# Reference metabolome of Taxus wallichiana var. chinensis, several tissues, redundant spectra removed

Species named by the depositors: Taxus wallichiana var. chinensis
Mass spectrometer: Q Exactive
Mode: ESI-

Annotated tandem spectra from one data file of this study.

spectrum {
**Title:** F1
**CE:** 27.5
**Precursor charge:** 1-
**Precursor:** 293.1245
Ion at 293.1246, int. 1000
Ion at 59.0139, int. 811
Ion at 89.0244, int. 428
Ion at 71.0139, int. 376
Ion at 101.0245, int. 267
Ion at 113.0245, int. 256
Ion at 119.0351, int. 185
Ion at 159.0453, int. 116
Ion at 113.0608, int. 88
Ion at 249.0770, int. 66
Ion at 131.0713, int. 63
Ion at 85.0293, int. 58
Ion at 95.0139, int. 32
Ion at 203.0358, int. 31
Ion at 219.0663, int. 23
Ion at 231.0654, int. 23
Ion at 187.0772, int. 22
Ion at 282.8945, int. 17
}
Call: Peaks explained: 101.0245 C4H5O3-, 89.0244 C3H5O3-, 71.0139 C3H3O2-, 59.0139 C2H3O2-. Ion C12H21O8-, likely [M-H]- of C12H22O8; structure open.

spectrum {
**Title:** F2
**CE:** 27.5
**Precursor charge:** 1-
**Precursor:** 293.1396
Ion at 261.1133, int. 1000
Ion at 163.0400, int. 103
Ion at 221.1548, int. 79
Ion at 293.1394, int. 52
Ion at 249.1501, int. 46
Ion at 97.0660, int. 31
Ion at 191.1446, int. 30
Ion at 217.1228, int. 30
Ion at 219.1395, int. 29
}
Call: Main product ions: 261.1133 C15H17O4-, 163.0400 C9H7O3-. Ion C16H21O5-, likely [M-H]- of C16H22O5; structure open.
Ranked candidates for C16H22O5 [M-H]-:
- COC(=O)C1(C)CCCC2(C)C3=CC(=O)OC3(O)CCC12 (0.30)
- CCCCCC(=O)Cc1cc(OC)cc(O)c1C(=O)OC (in silico) (0.03)
- none of these (0.67)

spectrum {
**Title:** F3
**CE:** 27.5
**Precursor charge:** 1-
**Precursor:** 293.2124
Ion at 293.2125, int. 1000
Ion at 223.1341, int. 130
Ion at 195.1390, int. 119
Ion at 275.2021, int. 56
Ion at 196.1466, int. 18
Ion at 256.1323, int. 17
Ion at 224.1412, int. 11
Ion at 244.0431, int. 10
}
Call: Peaks explained: 223.1341 C13H19O3-, 195.1390 C12H19O2-. Ion formula C18H29O3-; adduct and structure open. Class: Fatty Acyls.

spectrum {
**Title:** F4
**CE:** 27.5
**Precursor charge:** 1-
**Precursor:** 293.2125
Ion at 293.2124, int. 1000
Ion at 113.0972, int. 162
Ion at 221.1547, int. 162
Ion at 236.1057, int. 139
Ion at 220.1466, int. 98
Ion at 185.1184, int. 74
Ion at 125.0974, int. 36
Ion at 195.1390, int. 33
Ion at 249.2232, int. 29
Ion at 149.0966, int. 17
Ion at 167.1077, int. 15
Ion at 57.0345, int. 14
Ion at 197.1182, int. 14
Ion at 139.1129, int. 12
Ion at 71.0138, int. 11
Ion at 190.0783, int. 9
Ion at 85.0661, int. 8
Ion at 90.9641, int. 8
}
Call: Ion formula C18H29O3-; adduct and structure open.

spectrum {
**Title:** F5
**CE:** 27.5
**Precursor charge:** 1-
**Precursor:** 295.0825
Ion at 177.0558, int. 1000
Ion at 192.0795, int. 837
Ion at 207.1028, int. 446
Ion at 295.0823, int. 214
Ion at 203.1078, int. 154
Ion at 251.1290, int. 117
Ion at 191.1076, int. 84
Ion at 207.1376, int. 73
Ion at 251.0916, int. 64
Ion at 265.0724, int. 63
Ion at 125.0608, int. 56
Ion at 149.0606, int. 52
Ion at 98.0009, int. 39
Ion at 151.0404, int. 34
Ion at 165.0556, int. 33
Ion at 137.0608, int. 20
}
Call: Fragment formulas: 265.0724 C13H13O6-, 207.1028 C12H15O3-, 177.0558 C10H9O3-. Ion C14H15O7-, likely [M-H]- of C14H16O7; structure open.

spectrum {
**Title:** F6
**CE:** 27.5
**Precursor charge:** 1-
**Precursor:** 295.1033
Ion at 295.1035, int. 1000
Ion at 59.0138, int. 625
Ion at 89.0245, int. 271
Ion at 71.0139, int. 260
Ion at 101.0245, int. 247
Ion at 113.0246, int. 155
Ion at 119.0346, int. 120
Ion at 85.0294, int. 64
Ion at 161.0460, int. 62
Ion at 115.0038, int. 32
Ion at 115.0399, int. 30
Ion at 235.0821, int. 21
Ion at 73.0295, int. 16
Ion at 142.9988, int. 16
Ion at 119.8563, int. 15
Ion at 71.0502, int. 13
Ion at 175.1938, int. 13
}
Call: Main product ions: 89.0245 C3H5O3-, 71.0139 C3H3O2-, 59.0138 C2H3O2-. Ion formula C11H19O9-; adduct and structure open.

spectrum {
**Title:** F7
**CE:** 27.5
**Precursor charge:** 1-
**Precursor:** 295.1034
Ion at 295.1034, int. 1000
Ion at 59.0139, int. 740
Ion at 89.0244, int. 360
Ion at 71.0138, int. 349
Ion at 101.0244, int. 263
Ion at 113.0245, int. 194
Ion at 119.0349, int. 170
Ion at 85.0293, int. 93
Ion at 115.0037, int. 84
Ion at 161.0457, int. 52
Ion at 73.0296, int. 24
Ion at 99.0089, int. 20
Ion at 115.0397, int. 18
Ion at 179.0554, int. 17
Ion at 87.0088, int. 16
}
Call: Fragments: 101.0244 C4H5O3-, 89.0244 C3H5O3-, 71.0138 C3H3O2-, 59.0139 C2H3O2-. Ion C11H19O9-, likely [M-H]- of C11H20O9; structure open.

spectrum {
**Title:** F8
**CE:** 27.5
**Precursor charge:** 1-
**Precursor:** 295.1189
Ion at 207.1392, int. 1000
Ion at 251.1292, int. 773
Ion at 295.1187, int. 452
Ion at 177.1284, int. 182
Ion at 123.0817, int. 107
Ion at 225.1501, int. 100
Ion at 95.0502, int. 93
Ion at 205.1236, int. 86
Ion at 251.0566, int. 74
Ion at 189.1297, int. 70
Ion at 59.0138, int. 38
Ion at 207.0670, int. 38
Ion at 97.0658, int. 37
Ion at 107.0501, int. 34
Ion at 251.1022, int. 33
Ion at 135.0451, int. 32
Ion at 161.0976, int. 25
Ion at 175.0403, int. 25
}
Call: Main product ions: 251.1292 C14H19O4-, 207.1392 C13H19O2-, 177.1284 C12H17O-, 123.0817 C8H11O-. Ion C15H19O6-, likely [M-H]- of C15H20O6; structure open.

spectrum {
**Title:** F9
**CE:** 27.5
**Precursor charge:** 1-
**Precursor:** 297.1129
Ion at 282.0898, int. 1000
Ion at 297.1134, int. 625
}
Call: Ion formula C18H17O4-; adduct and structure open.

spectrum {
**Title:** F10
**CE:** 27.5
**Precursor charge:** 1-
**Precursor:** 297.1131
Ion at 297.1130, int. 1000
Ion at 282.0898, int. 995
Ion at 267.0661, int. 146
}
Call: Ion formula C18H17O4-; adduct and structure open.

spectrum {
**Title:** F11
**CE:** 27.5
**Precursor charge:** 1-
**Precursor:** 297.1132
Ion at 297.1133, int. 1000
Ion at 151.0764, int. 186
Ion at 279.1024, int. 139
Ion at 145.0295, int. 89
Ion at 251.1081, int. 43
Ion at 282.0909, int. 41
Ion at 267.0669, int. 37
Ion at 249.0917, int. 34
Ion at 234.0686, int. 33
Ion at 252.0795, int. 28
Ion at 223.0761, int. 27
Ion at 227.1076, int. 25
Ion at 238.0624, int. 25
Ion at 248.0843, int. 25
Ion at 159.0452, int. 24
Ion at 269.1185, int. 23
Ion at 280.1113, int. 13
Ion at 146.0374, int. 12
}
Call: Fragments: 279.1024 C18H15O3-, 251.1081 C17H15O2-, 151.0764 C9H11O2-, 145.0295 C9H5O2-. Ion formula C18H17O4-; adduct and structure open.

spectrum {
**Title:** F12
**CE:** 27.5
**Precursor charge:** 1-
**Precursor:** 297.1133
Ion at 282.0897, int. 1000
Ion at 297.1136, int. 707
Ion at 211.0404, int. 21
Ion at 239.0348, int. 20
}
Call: Ion formula C18H17O4-; adduct and structure open.

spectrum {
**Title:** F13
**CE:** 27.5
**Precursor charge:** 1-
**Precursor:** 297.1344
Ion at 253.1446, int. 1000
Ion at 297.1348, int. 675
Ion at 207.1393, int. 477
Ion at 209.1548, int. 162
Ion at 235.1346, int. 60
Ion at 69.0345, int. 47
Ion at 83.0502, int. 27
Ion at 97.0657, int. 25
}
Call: Peaks explained: 253.1446 C14H21O4-, 235.1346 C14H19O3-, 209.1548 C13H21O2-, 207.1393 C13H19O2-, 69.0345 C4H5O-. Ion C15H21O6-, likely [M-H]- of C15H22O6; structure open.

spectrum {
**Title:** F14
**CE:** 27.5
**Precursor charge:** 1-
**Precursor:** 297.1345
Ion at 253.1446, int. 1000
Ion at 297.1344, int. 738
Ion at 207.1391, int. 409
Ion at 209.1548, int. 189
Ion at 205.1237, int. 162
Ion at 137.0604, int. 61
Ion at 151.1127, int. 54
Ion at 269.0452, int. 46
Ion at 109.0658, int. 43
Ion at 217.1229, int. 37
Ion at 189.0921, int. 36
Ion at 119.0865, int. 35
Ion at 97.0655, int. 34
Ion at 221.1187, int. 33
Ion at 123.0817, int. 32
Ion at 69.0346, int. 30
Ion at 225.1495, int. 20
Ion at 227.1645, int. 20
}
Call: Peaks explained: 253.1446 C14H21O4-, 207.1391 C13H19O2-. Ion C15H21O6-, likely [M-H]- of C15H22O6; structure open.

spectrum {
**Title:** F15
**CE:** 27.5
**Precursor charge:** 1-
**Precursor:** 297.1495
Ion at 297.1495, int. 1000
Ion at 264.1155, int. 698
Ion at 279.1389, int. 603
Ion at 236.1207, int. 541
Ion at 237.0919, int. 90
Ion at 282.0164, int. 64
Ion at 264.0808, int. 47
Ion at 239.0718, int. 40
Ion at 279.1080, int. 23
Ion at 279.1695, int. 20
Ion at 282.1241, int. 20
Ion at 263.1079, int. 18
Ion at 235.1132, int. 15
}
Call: Peaks explained: 279.1389 C19H19O2-, 239.0718 C15H11O3-, 237.0919 C16H13O2-. Ion C19H21O3-, likely [M-H]- of C19H22O3; structure open.
Ranked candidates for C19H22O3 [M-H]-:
- Aspergiloid F, Cc1ccc2c3c(c(O)c4c2c1C(O)CO4)C(C)(C)CCC3 (0.12)
- CC(C)c1cc2ccc3c(c2cc1O)C(=O)CC(O)C3(C)C (in silico) (0.07)
- none of these (0.81)

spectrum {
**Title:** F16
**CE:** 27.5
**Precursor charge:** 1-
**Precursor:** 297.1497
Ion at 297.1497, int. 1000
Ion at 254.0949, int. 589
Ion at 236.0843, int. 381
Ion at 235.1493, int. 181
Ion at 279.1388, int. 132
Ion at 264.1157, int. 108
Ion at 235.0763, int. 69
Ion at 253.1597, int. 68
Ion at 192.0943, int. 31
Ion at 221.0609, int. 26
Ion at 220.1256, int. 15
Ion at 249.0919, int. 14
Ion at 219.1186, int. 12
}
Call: Fragments: 279.1388 C19H19O2-, 253.1597 C18H21O-, 235.1493 C18H19-, 235.0763 C16H11O2-. Ion C19H21O3-, likely [M-H]- of C19H22O3; structure open.

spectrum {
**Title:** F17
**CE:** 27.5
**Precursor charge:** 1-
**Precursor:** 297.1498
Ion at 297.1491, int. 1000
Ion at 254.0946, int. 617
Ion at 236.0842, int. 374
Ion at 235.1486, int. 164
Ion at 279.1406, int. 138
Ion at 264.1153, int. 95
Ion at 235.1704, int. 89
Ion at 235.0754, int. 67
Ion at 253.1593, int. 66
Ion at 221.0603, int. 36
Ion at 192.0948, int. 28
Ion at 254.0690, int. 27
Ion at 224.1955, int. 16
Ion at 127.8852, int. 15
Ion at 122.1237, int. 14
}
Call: Fragments: 253.1593 C18H21O-, 235.1486 C18H19-. Ion C19H21O3-, likely [M-H]- of C19H22O3; structure open.

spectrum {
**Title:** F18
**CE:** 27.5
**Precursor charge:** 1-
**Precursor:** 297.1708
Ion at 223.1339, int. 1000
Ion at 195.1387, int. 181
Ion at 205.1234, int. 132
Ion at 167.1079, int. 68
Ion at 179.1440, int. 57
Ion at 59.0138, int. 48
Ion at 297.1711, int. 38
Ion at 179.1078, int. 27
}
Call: Assigned ions: 223.1339 C13H19O3-, 205.1234 C13H17O2-, 195.1387 C12H19O2-. Ion formula C16H25O5-; adduct and structure open.

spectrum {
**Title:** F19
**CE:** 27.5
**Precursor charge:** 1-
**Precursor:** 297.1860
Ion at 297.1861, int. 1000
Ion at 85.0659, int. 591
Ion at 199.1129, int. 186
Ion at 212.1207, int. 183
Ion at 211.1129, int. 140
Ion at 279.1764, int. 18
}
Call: Peaks explained: 211.1129 C15H15O-, 199.1129 C14H15O-, 85.0659 C5H9O-. Ion formula C20H25O2-; adduct and structure open.

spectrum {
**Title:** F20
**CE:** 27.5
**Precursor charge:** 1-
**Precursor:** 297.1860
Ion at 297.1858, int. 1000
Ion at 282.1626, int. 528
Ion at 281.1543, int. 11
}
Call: Ion C20H25O2-, likely [M-H]- of C20H26O2; structure open.
Ranked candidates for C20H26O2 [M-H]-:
- Sonderianol, C=Cc1c(C)c(O)cc2c1CCC1C(C)(C)C(=O)CCC21C (0.11)
- C=C1CCC2C3CCc4cc(O)c(OC)cc4C3CCC12C (0.04)
- none of these (0.85)

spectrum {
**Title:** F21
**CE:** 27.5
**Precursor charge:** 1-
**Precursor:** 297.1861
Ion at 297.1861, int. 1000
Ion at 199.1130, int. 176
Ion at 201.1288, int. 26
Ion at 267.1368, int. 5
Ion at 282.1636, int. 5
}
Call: Peaks explained: 201.1288 C14H17O-, 199.1130 C14H15O-. Ion C20H25O2-, likely [M-H]- of C20H26O2; structure open.
Ranked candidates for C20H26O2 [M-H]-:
- Sonderianol, C=Cc1c(C)c(O)cc2c1CCC1C(C)(C)C(=O)CCC21C (0.15)
- Hypargenin d, CC(C)c1cc2c(cc1O)C1(C)CCC(=O)C(C)(C)C1C=C2 (0.06)
- none of these (0.79)

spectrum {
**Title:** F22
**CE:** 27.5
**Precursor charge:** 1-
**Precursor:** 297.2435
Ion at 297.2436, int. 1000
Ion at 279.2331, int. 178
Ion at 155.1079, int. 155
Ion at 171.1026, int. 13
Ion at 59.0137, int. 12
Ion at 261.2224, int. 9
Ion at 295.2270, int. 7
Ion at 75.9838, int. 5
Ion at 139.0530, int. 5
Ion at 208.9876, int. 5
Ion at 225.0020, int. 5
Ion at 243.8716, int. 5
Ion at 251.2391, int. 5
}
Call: Assigned ions: 279.2331 C18H31O2-, 171.1026 C9H15O3-, 155.1079 C9H15O2-. Ion formula C18H33O3-; adduct and structure open. Class: Fatty Acyls.

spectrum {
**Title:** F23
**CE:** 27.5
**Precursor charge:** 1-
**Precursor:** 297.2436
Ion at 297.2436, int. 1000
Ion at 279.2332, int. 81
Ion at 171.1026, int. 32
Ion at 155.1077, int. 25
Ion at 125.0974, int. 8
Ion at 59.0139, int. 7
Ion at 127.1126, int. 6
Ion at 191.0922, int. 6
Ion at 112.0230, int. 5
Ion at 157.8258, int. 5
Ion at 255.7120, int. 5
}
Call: Assigned ions: 279.2332 C18H31O2-, 171.1026 C9H15O3-. Ion formula C18H33O3-; adduct and structure open.

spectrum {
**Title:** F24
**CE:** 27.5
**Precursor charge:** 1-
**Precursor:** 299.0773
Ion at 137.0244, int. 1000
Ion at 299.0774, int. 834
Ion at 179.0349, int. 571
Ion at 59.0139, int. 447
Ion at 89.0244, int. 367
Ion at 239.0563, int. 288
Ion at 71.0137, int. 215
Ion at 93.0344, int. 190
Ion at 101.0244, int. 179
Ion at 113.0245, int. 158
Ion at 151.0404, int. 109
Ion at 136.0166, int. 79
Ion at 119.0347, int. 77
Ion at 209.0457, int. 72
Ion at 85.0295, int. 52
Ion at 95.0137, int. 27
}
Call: Fragment formulas: 239.0563 C11H11O6-, 179.0349 C9H7O4-, 137.0244 C7H5O3-, 89.0244 C3H5O3-, 71.0137 C3H3O2-, 59.0139 C2H3O2-. Ion formula C13H15O8-; adduct and structure open.

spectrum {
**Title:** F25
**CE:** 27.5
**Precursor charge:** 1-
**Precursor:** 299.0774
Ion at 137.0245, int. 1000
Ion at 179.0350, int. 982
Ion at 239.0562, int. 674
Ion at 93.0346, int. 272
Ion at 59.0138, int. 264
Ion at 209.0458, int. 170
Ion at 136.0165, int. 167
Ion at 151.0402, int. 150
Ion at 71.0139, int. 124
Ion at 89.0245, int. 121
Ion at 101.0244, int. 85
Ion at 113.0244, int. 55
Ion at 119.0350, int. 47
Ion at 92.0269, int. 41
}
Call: Main product ions: 179.0350 C9H7O4-, 137.0245 C7H5O3-. Ion formula C13H15O8-; adduct and structure open.

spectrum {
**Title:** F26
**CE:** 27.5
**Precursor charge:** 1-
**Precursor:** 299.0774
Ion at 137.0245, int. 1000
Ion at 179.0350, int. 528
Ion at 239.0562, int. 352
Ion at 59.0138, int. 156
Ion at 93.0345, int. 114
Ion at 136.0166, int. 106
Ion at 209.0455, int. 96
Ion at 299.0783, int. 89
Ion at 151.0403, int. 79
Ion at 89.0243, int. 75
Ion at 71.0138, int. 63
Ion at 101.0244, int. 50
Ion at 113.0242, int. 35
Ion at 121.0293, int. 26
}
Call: Fragment formulas: 239.0562 C11H11O6-, 209.0455 C10H9O5-, 179.0350 C9H7O4-, 137.0245 C7H5O3-, 93.0345 C6H5O-, 59.0138 C2H3O2-. Ion formula C13H15O8-; adduct and structure open.

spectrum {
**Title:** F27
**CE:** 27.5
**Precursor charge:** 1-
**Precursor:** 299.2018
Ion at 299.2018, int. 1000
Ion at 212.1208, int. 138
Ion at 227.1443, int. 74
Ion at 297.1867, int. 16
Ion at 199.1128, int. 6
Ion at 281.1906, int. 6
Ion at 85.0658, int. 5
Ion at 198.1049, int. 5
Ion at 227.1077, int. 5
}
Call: Main product ions: 227.1443 C16H19O-, 199.1128 C14H15O-. Ion formula C20H27O2-; adduct and structure open.

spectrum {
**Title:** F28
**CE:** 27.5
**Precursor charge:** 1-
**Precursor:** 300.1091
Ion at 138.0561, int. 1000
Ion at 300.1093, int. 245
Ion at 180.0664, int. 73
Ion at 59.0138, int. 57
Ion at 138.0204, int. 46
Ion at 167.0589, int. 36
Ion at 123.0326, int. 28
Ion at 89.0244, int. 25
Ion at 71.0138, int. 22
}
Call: Main product ions: 180.0664 C9H10NO3-, 138.0561 C7H8NO2-, 59.0138 C2H3O2-. Ion formula C13H18NO7-; adduct and structure open.

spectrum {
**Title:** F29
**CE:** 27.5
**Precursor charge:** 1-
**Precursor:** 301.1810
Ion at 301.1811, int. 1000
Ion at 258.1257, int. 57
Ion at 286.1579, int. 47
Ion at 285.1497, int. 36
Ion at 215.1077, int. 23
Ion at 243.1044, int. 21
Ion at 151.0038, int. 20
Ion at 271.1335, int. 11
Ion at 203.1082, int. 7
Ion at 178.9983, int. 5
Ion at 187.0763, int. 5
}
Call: Fragment formulas: 285.1497 C18H21O3-, 215.1077 C14H15O2-. Ion formula C19H25O3-; adduct and structure open. Class: Prenol lipids.
